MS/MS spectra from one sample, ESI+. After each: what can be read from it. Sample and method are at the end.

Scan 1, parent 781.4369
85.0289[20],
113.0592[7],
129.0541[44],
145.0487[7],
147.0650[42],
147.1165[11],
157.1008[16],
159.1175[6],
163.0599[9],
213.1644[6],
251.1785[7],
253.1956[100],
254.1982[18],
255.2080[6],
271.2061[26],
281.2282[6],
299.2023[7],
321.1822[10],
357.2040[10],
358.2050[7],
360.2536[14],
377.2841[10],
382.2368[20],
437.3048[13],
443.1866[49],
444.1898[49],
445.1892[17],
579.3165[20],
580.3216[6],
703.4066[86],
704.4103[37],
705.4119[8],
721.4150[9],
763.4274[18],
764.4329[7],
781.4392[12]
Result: Fragments: 703.4066 C39H59O11+, 271.2061 C19H27O+, 253.1956 C19H25+, 147.0650 C6H11O4+, 129.0541 C6H9O3+, 85.0289 C4H5O2+. Likely formula C41H64O14 ([M+H]+, ion C41H65O14+). Confidence 0.90. RT = 265 s

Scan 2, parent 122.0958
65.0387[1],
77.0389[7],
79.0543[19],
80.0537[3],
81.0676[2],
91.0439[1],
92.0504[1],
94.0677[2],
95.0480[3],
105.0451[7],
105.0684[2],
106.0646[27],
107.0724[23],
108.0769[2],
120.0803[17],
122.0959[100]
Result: Assigned ions: 106.0646 C7H8N+, 79.0543 C6H7+, 77.0389 C6H5+. Likely formula C8H11N ([M+H]+, ion C8H12N+). Confidence 0.89. RT = 546 s.
Possible structures for C8H11N [M+H]+ (probability): 21% 2,4,6-Trimethylpyridine, Cc1cc(C)nc(C)c1 | 4% 3,5-Xylidine, Cc1cc(C)cc(N)c1 | 3% 2,3-Xylidine, Cc1cccc(N)c1C | 3% 2,4-Dimethylaniline, Cc1ccc(N)c(C)c1 | 69% not listed

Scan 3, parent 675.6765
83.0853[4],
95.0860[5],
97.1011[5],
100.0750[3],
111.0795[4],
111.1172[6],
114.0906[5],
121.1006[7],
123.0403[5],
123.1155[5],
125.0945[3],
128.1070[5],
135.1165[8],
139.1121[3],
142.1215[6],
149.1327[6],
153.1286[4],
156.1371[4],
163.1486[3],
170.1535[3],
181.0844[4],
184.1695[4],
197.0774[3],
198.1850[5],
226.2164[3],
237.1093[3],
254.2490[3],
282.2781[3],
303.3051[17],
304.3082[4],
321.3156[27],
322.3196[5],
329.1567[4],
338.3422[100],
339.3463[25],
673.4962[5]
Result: The ion is C44H87N2O2+. Confidence 0.99. RT = 410 s

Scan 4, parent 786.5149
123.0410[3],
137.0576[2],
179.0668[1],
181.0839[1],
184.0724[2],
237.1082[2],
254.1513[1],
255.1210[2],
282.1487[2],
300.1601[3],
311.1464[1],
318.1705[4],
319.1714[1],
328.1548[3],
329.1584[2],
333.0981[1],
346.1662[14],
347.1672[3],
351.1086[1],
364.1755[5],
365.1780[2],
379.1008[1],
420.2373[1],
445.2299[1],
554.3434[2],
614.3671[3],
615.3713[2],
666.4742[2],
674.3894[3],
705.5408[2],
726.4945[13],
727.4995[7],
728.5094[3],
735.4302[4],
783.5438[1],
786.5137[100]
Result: Unknown. RT = 427 s

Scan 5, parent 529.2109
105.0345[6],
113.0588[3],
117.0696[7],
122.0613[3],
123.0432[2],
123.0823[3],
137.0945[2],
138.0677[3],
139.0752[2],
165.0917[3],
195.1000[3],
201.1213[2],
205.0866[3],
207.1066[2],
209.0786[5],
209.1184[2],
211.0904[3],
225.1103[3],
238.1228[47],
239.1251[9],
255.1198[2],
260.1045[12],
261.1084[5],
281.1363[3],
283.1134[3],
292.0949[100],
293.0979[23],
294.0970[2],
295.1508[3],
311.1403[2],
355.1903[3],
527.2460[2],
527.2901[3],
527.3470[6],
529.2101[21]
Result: Peaks explained: 292.0949 C16H15NNaO3+, 260.1045 C16H15NNaO+, 238.1228 C16H16NO+. Asperphenamate, O=C(NC(COC(=O)C(Cc1ccccc1)NC(=O)c1ccccc1)Cc1ccccc1)c1ccccc1; C32H30N2O4, [M+Na]+. No standard was run. Likely class: Carboxylic acids and derivatives. Confidence 0.94. RT = 298 s.
Possible structures for C32H30N2O4 [M+Na]+ (probability): 94% Asperphenamate, O=C(NC(COC(=O)C(Cc1ccccc1)NC(=O)c1ccccc1)Cc1ccccc1)c1ccccc1 | 6% not listed

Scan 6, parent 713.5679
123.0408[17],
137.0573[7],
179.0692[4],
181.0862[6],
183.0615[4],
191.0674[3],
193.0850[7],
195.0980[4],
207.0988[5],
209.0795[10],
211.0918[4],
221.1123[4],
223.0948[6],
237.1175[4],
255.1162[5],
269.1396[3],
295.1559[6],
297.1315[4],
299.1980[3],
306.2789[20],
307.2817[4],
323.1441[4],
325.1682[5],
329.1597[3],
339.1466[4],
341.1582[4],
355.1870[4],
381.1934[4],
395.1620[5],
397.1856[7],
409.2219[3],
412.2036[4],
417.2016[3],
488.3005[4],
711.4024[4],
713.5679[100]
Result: No confident match or formula. RT = 358 s

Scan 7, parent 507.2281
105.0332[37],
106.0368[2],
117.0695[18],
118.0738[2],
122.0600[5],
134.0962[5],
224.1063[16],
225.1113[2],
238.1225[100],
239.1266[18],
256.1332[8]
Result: Diagnostic: 105.0332 benzoyl. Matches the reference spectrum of Asperphenamate. Formula C32H30N2O4, ion [M+H]+, structure O=C(NC(COC(=O)C(Cc1ccccc1)NC(=O)c1ccccc1)Cc1ccccc1)c1ccccc1. RT = 297 s

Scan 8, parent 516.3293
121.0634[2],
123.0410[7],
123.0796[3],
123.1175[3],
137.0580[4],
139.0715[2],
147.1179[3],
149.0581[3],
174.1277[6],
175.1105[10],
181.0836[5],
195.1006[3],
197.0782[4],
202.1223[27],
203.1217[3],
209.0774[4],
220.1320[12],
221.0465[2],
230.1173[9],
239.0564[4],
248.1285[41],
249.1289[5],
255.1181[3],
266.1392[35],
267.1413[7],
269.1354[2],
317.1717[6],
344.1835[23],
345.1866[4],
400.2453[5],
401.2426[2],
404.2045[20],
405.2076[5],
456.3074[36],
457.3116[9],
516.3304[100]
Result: Peaks explained: 456.3074 C26H43NNaO4+, 248.1285 C14H18NO3+. Likely formula C28H47NO6 ([M+Na]+, ion C28H47NNaO6+). Confidence 0.91. RT = 376 s

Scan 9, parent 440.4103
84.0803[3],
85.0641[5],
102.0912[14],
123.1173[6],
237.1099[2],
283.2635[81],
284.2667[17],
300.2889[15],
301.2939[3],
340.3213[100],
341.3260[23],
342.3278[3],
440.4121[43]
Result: Likely formula C27H53NO3 ([M+H]+, ion C27H54NO3+). Likely class: Fatty Acyls. Confidence 0.97. RT = 312 s.
Possible structures for C27H53NO3 [M+H]+ (probability): 21% CCCCCCCCCCCCCCCC(=O)OCCN1C(C)(C)CC(O)CC1(C)C (in silico) | 79% not listed

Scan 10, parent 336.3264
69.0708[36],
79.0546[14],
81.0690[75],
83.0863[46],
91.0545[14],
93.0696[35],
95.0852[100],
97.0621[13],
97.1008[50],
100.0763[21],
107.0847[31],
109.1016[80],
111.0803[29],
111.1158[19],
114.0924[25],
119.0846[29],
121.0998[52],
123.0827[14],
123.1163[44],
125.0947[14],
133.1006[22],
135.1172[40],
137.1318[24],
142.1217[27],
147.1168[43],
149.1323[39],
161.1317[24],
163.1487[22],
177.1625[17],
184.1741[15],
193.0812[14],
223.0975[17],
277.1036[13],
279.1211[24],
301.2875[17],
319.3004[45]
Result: Peaks explained: 123.1163 C9H15+, 109.1016 C8H13+, 97.1008 C7H13+, 95.0852 C7H11+, 83.0863 C6H11+, 81.0690 C6H9+. Likely formula C22H41NO ([M+H]+, ion C22H42NO+). Confidence 0.92. RT = 389 s

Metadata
Species: Ochroconis constricta
MS platform: impact HD
Preparation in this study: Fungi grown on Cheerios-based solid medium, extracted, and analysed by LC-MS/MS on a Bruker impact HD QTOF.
Medium: Cheerios-based medium
Material: fungal culture extract
Project: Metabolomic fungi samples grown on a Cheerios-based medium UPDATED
Keywords: Metabolomic, fungi, Microbes, Cheerios
